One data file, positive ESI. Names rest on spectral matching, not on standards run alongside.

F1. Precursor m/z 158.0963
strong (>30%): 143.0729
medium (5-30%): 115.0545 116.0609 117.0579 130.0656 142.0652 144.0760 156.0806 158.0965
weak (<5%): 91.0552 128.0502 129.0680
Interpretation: The ion is C11H12N+. May be an in-source fragment. tR 2.6 min.
Fragment ions: 158.0965 = precursor; 142.0652 = C10H8N+ loss of CH4; 130.0656 = C9H8N+ loss of C2H4; 115.0545 = C9H7+ loss of C2H5N

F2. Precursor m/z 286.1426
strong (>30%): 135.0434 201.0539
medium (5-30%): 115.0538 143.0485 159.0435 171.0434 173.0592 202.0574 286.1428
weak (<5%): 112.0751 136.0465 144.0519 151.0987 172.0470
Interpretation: Level 2: Piperine | C17H19NO3 | [M+H]+ | O=C(C=CC=Cc1ccc2c(c1)OCO2)N1CCCCC1. (Alkaloids and derivatives). tR 6.0 min.
Fragment ions: 286.1428 = precursor; 201.0539 = C12H9O3+ (*C(=O)C=CC=Cc1ccc2c(c1)OCO2); 173.0592 = C11H9O2+ (*C=CC=Cc1ccc2c(c1)OCO2); 171.0434 = C11H7O2+ loss of C6H13NO; 159.0435 = C10H7O2+ loss of C7H13NO; 143.0485 = C10H7O+ loss of C7H13NO2; 135.0434 = C8H7O2+ loss of C9H13NO; 115.0538 = C9H7+ loss of C8H13NO3; 112.0751 = C6H10NO+ (*C(=O)N1CCCCC1)

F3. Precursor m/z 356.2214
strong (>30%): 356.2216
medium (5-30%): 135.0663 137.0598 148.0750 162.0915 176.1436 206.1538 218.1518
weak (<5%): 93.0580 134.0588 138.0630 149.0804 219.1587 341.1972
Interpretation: No annotation. tR 6.5 min.

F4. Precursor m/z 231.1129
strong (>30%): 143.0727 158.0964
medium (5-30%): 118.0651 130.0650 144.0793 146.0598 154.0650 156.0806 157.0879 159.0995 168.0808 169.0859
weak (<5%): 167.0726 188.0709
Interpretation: [M+H]+ of Tetrahydroharman-3-carboxylic acid (C13H14N2O2); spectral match. CC1NC(C(=O)O)Cc2c1[nH]c1ccccc21. Belongs to Harmala alkaloids. tR 2.6 min.
Fragment ions: 188.0709 = C11H10NO2+ loss of C2H5N; 168.0808 = C12H10N+ loss of CH5NO2; 158.0964 = C11H12N+ loss of C2H3NO2; 156.0806 = C11H10N+ loss of C2H5NO2; 154.0650 = C11H8N+ loss of C2H7NO2; 146.0598 = C9H8NO+ loss of C4H7NO; 144.0793 = C10H10N+ loss of C3H5NO2; 130.0650 = C9H8N+ indolylmethyl (quinolinium); 118.0651 = C8H8N+ loss of C5H7NO2

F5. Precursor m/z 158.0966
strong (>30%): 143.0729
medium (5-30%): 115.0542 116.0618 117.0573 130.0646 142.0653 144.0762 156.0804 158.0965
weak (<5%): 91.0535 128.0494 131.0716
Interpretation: The ion is C11H12N+. May be an in-source fragment. tR 1.8 min.
Fragment ions: 158.0965 = precursor; 142.0653 = C10H8N+ loss of CH4; 130.0646 = C9H8N+ loss of C2H4; 115.0542 = C9H7+ loss of C2H5N

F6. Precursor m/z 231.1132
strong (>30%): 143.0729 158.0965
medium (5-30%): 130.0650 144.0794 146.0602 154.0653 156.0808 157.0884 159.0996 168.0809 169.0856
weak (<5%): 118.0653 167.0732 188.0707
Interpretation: Neutral formula C13H14N2O2 ([M+H]+); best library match Tetrahydroharman-3-carboxylic acid, SMILES CC1NC(C(=O)O)Cc2c1[nH]c1ccccc21. No standard was run, so an isomer is possible. Belongs to Alkaloids and derivatives / Harmala alkaloids. tR 1.8 min.
Fragment ions: 188.0707 = C11H10NO2+ loss of C2H5N; 168.0809 = C12H10N+ loss of CH5NO2; 158.0965 = C11H12N+ loss of C2H3NO2; 156.0808 = C11H10N+ loss of C2H5NO2; 154.0653 = C11H8N+ loss of C2H7NO2; 146.0602 = C9H8NO+ loss of C4H7NO; 144.0794 = C10H10N+ loss of C3H5NO2; 130.0650 = C9H8N+ indolylmethyl (quinolinium); 118.0653 = C8H8N+ loss of C5H7NO2

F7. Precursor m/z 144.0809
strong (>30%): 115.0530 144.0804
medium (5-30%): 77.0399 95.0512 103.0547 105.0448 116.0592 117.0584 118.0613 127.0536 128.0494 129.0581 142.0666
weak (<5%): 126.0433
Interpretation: The ion is C10H10N+. Likely class: Indoles and derivatives. tR 1.6 min.
Fragment ions: 144.0804 = precursor; 128.0494 = C9H6N+ loss of CH4; 127.0536 = C10H7+ loss of NH3; 115.0530 = C9H7+ loss of CH3N; 103.0547 = C8H7+ loss of C2H3N; 77.0399 = C6H5+ loss of C4H5N

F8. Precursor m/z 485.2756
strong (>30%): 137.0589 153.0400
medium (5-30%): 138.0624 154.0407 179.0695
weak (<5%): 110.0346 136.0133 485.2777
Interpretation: Unassigned. tR 6.5 min.

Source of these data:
Source given for the study: food metagenome
Instrument: maXis
Study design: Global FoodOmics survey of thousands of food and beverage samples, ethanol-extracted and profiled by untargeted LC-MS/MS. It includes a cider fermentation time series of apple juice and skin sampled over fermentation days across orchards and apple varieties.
This injection: method: C18 reverse phase, positive ESI, maXis Impact HD; extract: ethanol-water; material: food
Project: GFOP - Food - Plate1-26;28
Keywords: Food, Global FoodOmics, GFOP, Beverage
